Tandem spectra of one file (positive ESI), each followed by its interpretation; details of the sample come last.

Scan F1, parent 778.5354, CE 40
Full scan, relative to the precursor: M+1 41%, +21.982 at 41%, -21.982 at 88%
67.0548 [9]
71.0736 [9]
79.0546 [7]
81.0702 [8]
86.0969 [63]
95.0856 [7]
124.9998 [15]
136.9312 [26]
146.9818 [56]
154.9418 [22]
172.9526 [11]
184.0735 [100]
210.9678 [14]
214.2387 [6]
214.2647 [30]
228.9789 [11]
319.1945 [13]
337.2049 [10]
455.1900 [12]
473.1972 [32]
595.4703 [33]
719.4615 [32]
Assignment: Ion formula C42H78NNaO8P+; adduct and structure open. Likely class: Glycerophospholipids. tR 456 s.
Peak formulas, by exact mass: 67.0548 = C5H7+; 79.0546 = C6H7+; 81.0702 = C6H9+; 86.0969 = C5H12N+; 95.0856 = C7H11+; 146.9818 = C2H5NaO4P+; 319.1945 = C22H25NO+•; 719.4615 = C39H69NaO8P+

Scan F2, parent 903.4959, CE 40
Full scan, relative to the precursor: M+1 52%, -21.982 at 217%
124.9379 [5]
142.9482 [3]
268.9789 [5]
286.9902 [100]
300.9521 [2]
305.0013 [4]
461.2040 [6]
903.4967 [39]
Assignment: Unassigned. tR 457 s.

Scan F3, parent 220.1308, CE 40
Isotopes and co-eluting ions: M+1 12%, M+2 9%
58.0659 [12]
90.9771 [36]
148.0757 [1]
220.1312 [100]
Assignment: Not annotated. tR 458 s.

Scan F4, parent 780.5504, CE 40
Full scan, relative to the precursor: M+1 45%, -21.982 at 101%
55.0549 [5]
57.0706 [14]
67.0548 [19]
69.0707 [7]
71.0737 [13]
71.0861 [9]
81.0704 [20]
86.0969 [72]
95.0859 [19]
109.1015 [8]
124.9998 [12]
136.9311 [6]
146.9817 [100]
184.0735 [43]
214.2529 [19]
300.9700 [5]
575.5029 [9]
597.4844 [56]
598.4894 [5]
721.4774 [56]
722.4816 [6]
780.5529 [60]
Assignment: Ion formula C42H80NNaO8P+; adduct and structure open. Likely class: Glycerophospholipids. tR 458 s.
Peak formulas, by exact mass: 55.0549 = C4H7+; 57.0706 = C4H9+; 67.0548 = C5H7+; 69.0707 = C5H9+; 71.0861 = C5H11+; 81.0704 = C6H9+; 86.0969 = C5H12N+; 95.0859 = C7H11+; 109.1015 = C8H13+; 146.9817 = C2H5NaO4P+; 214.2529 = C14H32N+; 721.4774 = C39H71NaO8P+; 780.5529 = precursor

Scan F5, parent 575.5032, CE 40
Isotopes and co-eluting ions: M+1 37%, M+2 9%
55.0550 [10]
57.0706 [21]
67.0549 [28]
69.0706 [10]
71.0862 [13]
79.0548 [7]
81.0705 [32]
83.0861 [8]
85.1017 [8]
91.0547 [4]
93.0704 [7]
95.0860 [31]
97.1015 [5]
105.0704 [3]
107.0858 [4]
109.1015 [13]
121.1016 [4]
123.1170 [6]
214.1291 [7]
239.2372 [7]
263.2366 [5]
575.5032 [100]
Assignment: Ion C37H67O4+, likely [M+H-H2O]+ of C37H68O5; structure open. tR 459 s.
Peak formulas, by exact mass: 55.0550 = C4H7+; 57.0706 = C4H9+; 67.0549 = C5H7+; 69.0706 = C5H9+; 71.0862 = C5H11+; 79.0548 = C6H7+; 81.0705 = C6H9+; 83.0861 = C6H11+; 85.1017 = C6H13+; 91.0547 = C7H7+; 93.0704 = C7H9+; 95.0860 = C7H11+; 97.1015 = C7H13+; 105.0704 = C8H9+; 107.0858 = C8H11+; 109.1015 = C8H13+; 121.1016 = C9H13+; 123.1170 = C9H15+; 239.2372 = C16H31O+; 263.2366 = C18H31O+; 575.5032 = precursor

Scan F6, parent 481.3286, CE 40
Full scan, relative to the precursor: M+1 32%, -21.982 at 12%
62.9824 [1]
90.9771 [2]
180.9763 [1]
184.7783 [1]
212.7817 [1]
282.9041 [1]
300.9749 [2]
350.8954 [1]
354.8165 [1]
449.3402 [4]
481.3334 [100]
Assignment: Not annotated. tR 459 s.

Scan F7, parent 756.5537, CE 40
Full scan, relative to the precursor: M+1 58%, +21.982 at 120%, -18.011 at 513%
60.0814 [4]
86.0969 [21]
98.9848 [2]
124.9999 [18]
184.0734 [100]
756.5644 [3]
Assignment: [M+H]+ of PC 34:3, C42H78NO8P (rule-based lipid annotation). tR 460 s.
Peak formulas, by exact mass: 86.0969 = C5H12N+; 124.9999 = C2H6O4P+; 184.0734 = C5H15NO4P+; 756.5644 = precursor

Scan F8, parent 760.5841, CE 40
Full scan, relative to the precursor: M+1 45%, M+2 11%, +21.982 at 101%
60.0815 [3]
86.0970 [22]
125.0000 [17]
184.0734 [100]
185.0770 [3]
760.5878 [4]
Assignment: PC 34:1, C42H82NO8P, [M+H]+; phosphatidylcholine by its class-specific fragments. Only the total of carbons and double bonds is known. tR 461 s.
Peak formulas, by exact mass: 86.0970 = C5H12N+; 125.0000 = C2H6O4P+; 184.0734 = C5H15NO4P+; 760.5878 = precursor

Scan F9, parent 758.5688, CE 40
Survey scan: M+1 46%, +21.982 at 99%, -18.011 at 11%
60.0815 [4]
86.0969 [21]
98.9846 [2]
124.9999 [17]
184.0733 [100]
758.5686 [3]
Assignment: phosphatidylcholine; PC 34:2; C42H80NO8P; [M+H]+. tR 461 s.
Peak formulas, by exact mass: 86.0969 = C5H12N+; 124.9999 = C2H6O4P+; 184.0733 = C5H15NO4P+; 758.5686 = precursor

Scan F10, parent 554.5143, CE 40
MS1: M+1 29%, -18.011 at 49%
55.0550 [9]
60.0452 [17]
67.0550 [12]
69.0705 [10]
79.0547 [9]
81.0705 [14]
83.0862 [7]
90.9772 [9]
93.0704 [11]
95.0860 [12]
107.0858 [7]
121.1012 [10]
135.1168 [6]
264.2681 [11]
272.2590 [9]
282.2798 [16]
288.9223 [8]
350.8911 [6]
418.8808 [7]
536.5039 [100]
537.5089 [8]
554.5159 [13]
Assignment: Ion formula C34H68NO4+; adduct and structure open. tR 463 s.
Peak formulas, by exact mass: 55.0550 = C4H7+; 60.0452 = C2H6NO+; 67.0550 = C5H7+; 69.0705 = C5H9+; 79.0547 = C6H7+; 81.0705 = C6H9+; 83.0862 = C6H11+; 93.0704 = C7H9+; 95.0860 = C7H11+; 107.0858 = C8H11+; 121.1012 = C9H13+; 135.1168 = C10H15+; 264.2681 = C18H34N+; 272.2590 = C16H34NO2+; 282.2798 = C18H36NO+; 536.5039 = C34H66NO3+; 554.5159 = precursor

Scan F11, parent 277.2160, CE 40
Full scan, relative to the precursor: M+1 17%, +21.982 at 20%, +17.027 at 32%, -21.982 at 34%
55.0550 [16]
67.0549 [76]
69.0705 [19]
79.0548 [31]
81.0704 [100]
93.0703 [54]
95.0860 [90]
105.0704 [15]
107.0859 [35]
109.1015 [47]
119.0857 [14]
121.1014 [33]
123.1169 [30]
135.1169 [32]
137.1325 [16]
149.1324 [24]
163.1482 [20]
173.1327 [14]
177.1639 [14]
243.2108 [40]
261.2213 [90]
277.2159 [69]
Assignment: Ion formula C18H29O2+; adduct and structure open. Likely class: Fatty Acyls. tR 464 s.
Peak formulas, by exact mass: 55.0550 = C4H7+; 67.0549 = C5H7+; 69.0705 = C5H9+; 79.0548 = C6H7+; 81.0704 = C6H9+; 93.0703 = C7H9+; 95.0860 = C7H11+; 105.0704 = C8H9+; 107.0859 = C8H11+; 109.1015 = C8H13+; 119.0857 = C9H11+; 121.1014 = C9H13+; 123.1169 = C9H15+; 135.1169 = C10H15+; 137.1325 = C10H17+; 149.1324 = C11H17+; 163.1482 = C12H19+; 173.1327 = C13H17+; 177.1639 = C13H21+; 277.2159 = precursor

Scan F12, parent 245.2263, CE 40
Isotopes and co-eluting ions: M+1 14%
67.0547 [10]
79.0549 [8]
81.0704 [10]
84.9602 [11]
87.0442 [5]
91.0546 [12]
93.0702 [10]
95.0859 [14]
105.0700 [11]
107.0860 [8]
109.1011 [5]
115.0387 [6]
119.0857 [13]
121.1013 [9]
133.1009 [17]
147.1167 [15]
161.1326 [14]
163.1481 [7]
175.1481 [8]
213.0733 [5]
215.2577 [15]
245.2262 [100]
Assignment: Ion formula C18H29+; adduct and structure open. tR 465 s.
Candidates for C18H30O [M+H-H2O]+, with the chance of each: 0.26 octadeca-7,9,12,15-tetraen-6-ol, CCC=CCC=CCC=CC=CC(O)CCCCC; 0.06 octadeca-3,6,10,12-tetraen-9-ol, CCC=CCC=CCC(O)C=CC=CCCCCC; 0.04 octadeca-4,6,9,12-tetraen-3-ol, CCCCCC=CCC=CCC=CC=CC(O)CC; 0.64 not listed
Peak formulas, by exact mass: 67.0547 = C5H7+; 79.0549 = C6H7+; 81.0704 = C6H9+; 91.0546 = C7H7+; 93.0702 = C7H9+; 95.0859 = C7H11+; 105.0700 = C8H9+; 107.0860 = C8H11+; 109.1011 = C8H13+; 119.0857 = C9H11+; 121.1013 = C9H13+; 133.1009 = C10H13+; 147.1167 = C11H15+; 161.1326 = C12H17+; 163.1481 = C12H19+; 175.1481 = C13H19+; 245.2262 = precursor

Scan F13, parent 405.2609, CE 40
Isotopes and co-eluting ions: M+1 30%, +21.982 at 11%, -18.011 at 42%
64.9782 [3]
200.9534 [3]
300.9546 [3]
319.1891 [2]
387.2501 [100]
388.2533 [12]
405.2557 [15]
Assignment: Ion C22H38NaO5+, likely [M+Na]+ of C22H38O5; structure open. Likely class: Fatty Acyls. tR 468 s.
Candidates for C22H38O5 [M+Na]+, with the chance of each: 0.30 misoprostol, CCCCC(C)(O)CC=CC1C(O)CC(=O)C1CCCCCCC(=O)OC; 0.05 CCC1CC1CC(O)CCC1C(O)CC(=O)C1CCCCCC(C)C(=O)O; 0.04 16,16-dimethyl Prostaglandin E1, CCCCC(C)(C)C(O)C=CC1C(O)CC(=O)C1CCCCCCC(=O)O; 0.03 CCCCC(C)(O)CC=CC1C(O)CC(=O)C1CCCCCCC(=O)CO; 0.58 not listed
Peak formulas, by exact mass: 387.2501 = C22H36NaO4+

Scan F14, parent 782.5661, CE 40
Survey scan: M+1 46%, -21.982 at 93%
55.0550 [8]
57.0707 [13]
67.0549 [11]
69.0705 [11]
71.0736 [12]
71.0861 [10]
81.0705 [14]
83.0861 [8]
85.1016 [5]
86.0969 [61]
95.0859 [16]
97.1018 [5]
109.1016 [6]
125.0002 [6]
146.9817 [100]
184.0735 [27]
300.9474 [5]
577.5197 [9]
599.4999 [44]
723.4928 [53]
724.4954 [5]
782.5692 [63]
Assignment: Ion formula probably C42H82NNaO8P+. Likely class: Glycerophospholipids. tR 469 s.
Peak formulas, by exact mass: 55.0550 = C4H7+; 57.0707 = C4H9+; 67.0549 = C5H7+; 69.0705 = C5H9+; 71.0861 = C5H11+; 81.0705 = C6H9+; 83.0861 = C6H11+; 85.1016 = C6H13+; 86.0969 = C5H12N+; 95.0859 = C7H11+; 97.1018 = C7H13+; 109.1016 = C8H13+; 146.9817 = C2H5NaO4P+; 599.4999 = C37H68NaO4+; 723.4928 = C39H73NaO8P+; 782.5692 = precursor

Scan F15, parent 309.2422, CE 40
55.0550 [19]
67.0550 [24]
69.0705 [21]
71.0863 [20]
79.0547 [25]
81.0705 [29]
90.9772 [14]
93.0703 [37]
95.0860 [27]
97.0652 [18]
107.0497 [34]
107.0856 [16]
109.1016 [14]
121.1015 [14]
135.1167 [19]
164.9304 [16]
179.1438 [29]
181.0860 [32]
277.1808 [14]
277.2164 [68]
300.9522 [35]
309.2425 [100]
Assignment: Ion formula C19H33O3+; adduct and structure open. tR 469 s.
Peak formulas, by exact mass: 55.0550 = C4H7+; 67.0550 = C5H7+; 69.0705 = C5H9+; 71.0863 = C5H11+; 79.0547 = C6H7+; 81.0705 = C6H9+; 93.0703 = C7H9+; 95.0860 = C7H11+; 97.0652 = C6H9O+; 107.0497 = C7H7O+; 107.0856 = C8H11+; 109.1016 = C8H13+; 121.1015 = C9H13+; 135.1167 = C10H15+; 179.1438 = C12H19O+; 181.0860 = C10H13O3+; 277.2164 = C18H29O2+; 309.2425 = precursor

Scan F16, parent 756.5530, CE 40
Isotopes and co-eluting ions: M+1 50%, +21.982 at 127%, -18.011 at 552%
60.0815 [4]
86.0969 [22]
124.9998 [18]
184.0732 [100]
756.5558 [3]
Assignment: [M+H]+ of PC 34:3, C42H78NO8P (rule-based lipid annotation). tR 470 s.
Peak formulas, by exact mass: 60.0815 = C3H10N+; 86.0969 = C5H12N+; 124.9998 = C2H6O4P+; 184.0732 = C5H15NO4P+; 756.5558 = precursor

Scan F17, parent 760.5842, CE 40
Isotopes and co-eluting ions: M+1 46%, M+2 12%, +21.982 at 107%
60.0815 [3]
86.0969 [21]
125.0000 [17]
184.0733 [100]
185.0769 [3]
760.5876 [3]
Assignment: phosphatidylcholine; PC 34:1; C42H82NO8P; [M+H]+. tR 471 s.
Peak formulas, by exact mass: 86.0969 = C5H12N+; 125.0000 = C2H6O4P+; 184.0733 = C5H15NO4P+; 760.5876 = precursor

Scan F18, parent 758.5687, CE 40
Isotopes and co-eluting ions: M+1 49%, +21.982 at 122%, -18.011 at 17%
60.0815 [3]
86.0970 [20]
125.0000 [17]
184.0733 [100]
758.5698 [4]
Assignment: Fragments are those of a phosphatidylcholine. Mass fits PC 34:2, C42H80NO8P, as [M+H]+. tR 471 s.
Peak formulas, by exact mass: 86.0970 = C5H12N+; 125.0000 = C2H6O4P+; 184.0733 = C5H15NO4P+; 758.5698 = precursor

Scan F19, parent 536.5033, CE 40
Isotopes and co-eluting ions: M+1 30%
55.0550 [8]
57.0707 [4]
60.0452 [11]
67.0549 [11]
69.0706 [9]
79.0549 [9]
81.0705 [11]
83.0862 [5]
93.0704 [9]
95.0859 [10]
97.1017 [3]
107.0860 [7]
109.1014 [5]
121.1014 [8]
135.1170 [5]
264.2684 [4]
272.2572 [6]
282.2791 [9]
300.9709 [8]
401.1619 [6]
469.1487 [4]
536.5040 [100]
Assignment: Head-group and chain ions give ceramide: Cer 18:1;O2/16:1, C34H65NO3, [M+H]+. tR 473 s.
Peak formulas, by exact mass: 55.0550 = C4H7+; 57.0707 = C4H9+; 60.0452 = C2H6NO+; 67.0549 = C5H7+; 69.0706 = C5H9+; 79.0549 = C6H7+; 81.0705 = C6H9+; 83.0862 = C6H11+; 93.0704 = C7H9+; 95.0859 = C7H11+; 97.1017 = C7H13+; 107.0860 = C8H11+; 109.1014 = C8H13+; 121.1014 = C9H13+; 135.1170 = C10H15+; 264.2684 = C18H34N+; 282.2791 = C18H36NO+; 536.5040 = precursor

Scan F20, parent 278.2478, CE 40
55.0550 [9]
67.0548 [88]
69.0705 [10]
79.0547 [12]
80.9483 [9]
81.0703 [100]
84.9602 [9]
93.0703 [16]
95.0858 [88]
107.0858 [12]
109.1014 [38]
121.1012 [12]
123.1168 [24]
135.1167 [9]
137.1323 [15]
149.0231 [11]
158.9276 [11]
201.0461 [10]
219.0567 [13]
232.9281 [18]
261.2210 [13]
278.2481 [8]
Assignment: Ion formula C18H32NO+; adduct and structure open. tR 473 s.
Peak formulas, by exact mass: 55.0550 = C4H7+; 67.0548 = C5H7+; 69.0705 = C5H9+; 79.0547 = C6H7+; 81.0703 = C6H9+; 93.0703 = C7H9+; 95.0858 = C7H11+; 107.0858 = C8H11+; 109.1014 = C8H13+; 121.1012 = C9H13+; 123.1168 = C9H15+; 135.1167 = C10H15+; 137.1323 = C10H17+; 261.2210 = C18H29O+; 278.2481 = precursor

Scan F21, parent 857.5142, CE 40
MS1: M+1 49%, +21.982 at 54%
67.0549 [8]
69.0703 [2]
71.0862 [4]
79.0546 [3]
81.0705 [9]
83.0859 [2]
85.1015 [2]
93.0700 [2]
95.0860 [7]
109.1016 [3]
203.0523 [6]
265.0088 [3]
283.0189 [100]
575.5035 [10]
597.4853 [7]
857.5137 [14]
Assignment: Ion C43H79NaO13P+, likely [M+Na]+ of C43H79O13P; structure open. Likely class: Glycerophospholipids. tR 474 s.
Peak formulas, by exact mass: 67.0549 = C5H7+; 81.0705 = C6H9+; 95.0860 = C7H11+; 203.0523 = C6H12NaO6+; 283.0189 = C6H13NaO9P+; 857.5137 = precursor

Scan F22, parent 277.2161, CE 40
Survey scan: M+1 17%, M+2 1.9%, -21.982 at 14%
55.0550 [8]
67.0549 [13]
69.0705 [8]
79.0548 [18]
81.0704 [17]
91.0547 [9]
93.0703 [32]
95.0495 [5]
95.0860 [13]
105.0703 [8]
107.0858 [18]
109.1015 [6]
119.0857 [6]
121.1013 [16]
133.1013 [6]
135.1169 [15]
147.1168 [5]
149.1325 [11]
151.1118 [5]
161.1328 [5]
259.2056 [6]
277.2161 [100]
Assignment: Ion formula C18H29O2+; adduct and structure open. tR 474 s.
Peak formulas, by exact mass: 55.0550 = C4H7+; 67.0549 = C5H7+; 69.0705 = C5H9+; 79.0548 = C6H7+; 81.0704 = C6H9+; 91.0547 = C7H7+; 93.0703 = C7H9+; 95.0495 = C6H7O+; 95.0860 = C7H11+; 105.0703 = C8H9+; 107.0858 = C8H11+; 109.1015 = C8H13+; 119.0857 = C9H11+; 121.1013 = C9H13+; 133.1013 = C10H13+; 135.1169 = C10H15+; 147.1168 = C11H15+; 149.1325 = C11H17+; 151.1118 = C10H15O+; 161.1328 = C12H17+; 259.2056 = C18H27O+; 277.2161 = precursor

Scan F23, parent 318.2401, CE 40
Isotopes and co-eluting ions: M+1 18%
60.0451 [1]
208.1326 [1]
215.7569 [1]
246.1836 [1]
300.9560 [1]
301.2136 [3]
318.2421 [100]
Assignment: Ion formula C18H33NNaO2+; adduct and structure open. This ion alone may not settle the call. tR 476 s.
Peak formulas, by exact mass: 60.0451 = C2H6NO+; 246.1836 = C14H25NNaO+; 301.2136 = C18H30NaO2+; 318.2421 = precursor

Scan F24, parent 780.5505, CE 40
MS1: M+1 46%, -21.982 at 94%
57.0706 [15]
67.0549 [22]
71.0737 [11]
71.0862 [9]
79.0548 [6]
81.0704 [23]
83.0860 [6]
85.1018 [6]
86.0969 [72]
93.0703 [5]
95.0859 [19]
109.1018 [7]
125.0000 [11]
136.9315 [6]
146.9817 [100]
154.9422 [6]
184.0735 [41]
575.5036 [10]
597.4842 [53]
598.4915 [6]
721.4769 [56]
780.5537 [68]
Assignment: Ion formula C42H80NNaO8P+; adduct and structure open. Likely class: Glycerophospholipids. tR 480 s.
Peak formulas, by exact mass: 57.0706 = C4H9+; 67.0549 = C5H7+; 71.0862 = C5H11+; 79.0548 = C6H7+; 81.0704 = C6H9+; 83.0860 = C6H11+; 85.1018 = C6H13+; 86.0969 = C5H12N+; 93.0703 = C7H9+; 95.0859 = C7H11+; 109.1018 = C8H13+; 146.9817 = C2H5NaO4P+; 721.4769 = C39H71NaO8P+; 780.5537 = precursor

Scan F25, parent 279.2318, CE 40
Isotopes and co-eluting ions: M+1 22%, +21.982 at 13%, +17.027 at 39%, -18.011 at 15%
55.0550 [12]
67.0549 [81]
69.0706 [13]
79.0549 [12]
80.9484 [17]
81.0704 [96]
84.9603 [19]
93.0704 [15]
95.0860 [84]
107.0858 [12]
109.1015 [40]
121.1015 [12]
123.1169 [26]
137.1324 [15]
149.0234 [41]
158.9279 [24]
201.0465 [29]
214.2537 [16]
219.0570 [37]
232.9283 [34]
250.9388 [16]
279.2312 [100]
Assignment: Ion formula C18H31O2+; adduct and structure open. Likely class: Fatty Acyls. tR 480 s.
Peak formulas, by exact mass: 55.0550 = C4H7+; 67.0549 = C5H7+; 69.0706 = C5H9+; 79.0549 = C6H7+; 81.0704 = C6H9+; 93.0704 = C7H9+; 95.0860 = C7H11+; 107.0858 = C8H11+; 109.1015 = C8H13+; 121.1015 = C9H13+; 123.1169 = C9H15+; 137.1324 = C10H17+; 279.2312 = precursor

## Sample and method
Organism: Triticum aestivum
MS platform: Thermo Q Exactive HF-X Orbitrap
Method: positive polarity, C18
Strain: Zhengmai 7698
Material: grain
Extract: 80% methanol
Sample: cultivar: ZM7698; sample source: wheat grains
Data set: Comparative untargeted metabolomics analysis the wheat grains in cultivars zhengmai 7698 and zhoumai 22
